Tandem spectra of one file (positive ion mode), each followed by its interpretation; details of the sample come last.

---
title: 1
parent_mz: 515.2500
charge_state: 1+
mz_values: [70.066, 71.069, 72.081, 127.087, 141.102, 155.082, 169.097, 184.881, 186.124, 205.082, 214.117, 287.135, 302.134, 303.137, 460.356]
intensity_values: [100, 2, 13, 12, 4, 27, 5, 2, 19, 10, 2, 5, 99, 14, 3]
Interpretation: Likely formula C21H34N6O9 ([M+H]+, ion C21H35N6O9+). Eluted at 1.0 min.
Assigned peaks: 70.066 C4H8N+ | 72.081 C4H10N+ | 127.087 C6H11N2O+ | 141.102 C7H13N2O+ | 155.082 C7H11N2O2+ | 169.097 C8H13N2O2+ | 186.124 C8H16N3O2+ | 205.082 C7H13N2O5+ | 302.134 C12H20N3O6+
Candidates for C21H34N6O9 [M+H]+, with the chance of each: CC(C)C(NC(=O)C(N)CC(N)=O)C(=O)N1CCCC1C(=O)NCC(=O)NC(CCC(=O)O)C(=O)O (in silico): 0.21 | not listed: 0.79

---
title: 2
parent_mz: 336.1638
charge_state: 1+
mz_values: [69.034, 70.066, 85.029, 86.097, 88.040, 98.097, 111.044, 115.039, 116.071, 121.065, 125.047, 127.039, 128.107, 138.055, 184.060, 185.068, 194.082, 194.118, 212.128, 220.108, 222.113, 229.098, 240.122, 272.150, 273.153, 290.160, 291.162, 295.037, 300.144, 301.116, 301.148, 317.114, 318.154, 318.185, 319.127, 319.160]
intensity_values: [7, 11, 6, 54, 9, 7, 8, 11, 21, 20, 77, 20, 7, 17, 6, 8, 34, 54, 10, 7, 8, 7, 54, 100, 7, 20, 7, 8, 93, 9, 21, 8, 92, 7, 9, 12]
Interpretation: Likely formula C14H25NO8 ([M+H]+, ion C14H26NO8+). Eluted at 1.0 min.
Assigned peaks: 69.034 C4H5O+ | 70.066 C4H8N+ | 85.029 C4H5O2+ | 86.097 C5H12N+ | 88.040 C3H6NO2+ | 98.097 C6H12N+ | 111.044 C6H7O2+ | 115.039 C5H7O3+ | 116.071 C5H10NO2+ | 121.065 C8H9O+ | 125.047 C6H7NO2+• | 127.039 C6H7O3+ | 128.107 C7H14NO+ | 138.055 C7H8NO2+ | 184.060 C8H10NO4+ | 194.118 C11H16NO2+ | 212.128 C11H18NO3+ | 222.113 C12H16NO3+ | 240.122 C12H18NO4+ (C2H8O4 lost) | 272.150 C13H22NO5+ (CH2O2 + H2O lost) | 290.160 C13H24NO6+ (CH2O2 lost) | 300.144 C14H22NO6+ (2 H2O lost) | 318.154 C14H24NO7+ (H2O lost)

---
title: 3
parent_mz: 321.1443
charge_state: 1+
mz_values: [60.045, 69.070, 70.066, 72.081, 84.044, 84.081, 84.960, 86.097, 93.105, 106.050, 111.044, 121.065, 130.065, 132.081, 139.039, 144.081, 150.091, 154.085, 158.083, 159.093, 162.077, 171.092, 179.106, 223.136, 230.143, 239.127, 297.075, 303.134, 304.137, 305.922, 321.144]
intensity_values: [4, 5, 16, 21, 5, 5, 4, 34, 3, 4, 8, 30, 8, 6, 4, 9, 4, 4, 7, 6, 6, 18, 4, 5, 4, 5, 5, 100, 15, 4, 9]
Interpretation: Tentative composition C16H21N2O5+. Eluted at 1.0 min.
Assigned peaks: 69.070 C5H9+ | 70.066 C4H8N+ | 72.081 C4H10N+ | 84.044 C4H6NO+ | 84.081 C5H10N+ | 86.097 C5H12N+ | 111.044 C6H7O2+ | 121.065 C8H9O+ | 130.065 C9H8N+ | 132.081 C9H10N+ | 144.081 C10H10N+ | 150.091 C9H12NO+ | 159.093 C10H11N2+ | 162.077 C6H12NO4+ | 171.092 C11H11N2+ | 239.127 C13H19O4+ (C3H2N2O lost) | 303.134 C16H19N2O4+ (H2O lost) | 321.144 C16H21N2O5+ precursor

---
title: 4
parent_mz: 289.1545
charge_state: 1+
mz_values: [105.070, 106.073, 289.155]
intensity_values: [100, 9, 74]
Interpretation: Composition C16H21N2O3+; not identified further. Eluted at 1.0 min.
Assigned peaks: 105.070 C8H9+ | 289.155 C16H21N2O3+ precursor

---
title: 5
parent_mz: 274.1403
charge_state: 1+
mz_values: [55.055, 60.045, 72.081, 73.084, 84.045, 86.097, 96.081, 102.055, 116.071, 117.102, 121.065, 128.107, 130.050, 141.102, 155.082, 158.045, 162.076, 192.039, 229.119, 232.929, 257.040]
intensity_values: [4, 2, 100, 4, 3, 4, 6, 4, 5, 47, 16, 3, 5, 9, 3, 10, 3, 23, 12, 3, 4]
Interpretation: Likely formula C11H19N3O5 ([M+H]+, ion C11H20N3O5+). Likely class: Carboxylic acids and derivatives. Eluted at 1.0 min.
Assigned peaks: 72.081 C4H10N+ | 96.081 C6H10N+ | 116.071 C5H10NO2+ | 117.102 C5H13N2O+ | 121.065 C8H9O+ | 130.050 C5H8NO3+ | 141.102 C7H13N2O+ | 158.045 C6H8NO4+ | 229.119 C10H17N2O4+ (CH3NO lost)

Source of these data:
Organism or sample type: Homo sapiens
MS platform: Q Exactive
Material: feces
Extract: ethanol-water (9:1)
Method: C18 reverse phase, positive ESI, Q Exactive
Time: day 14
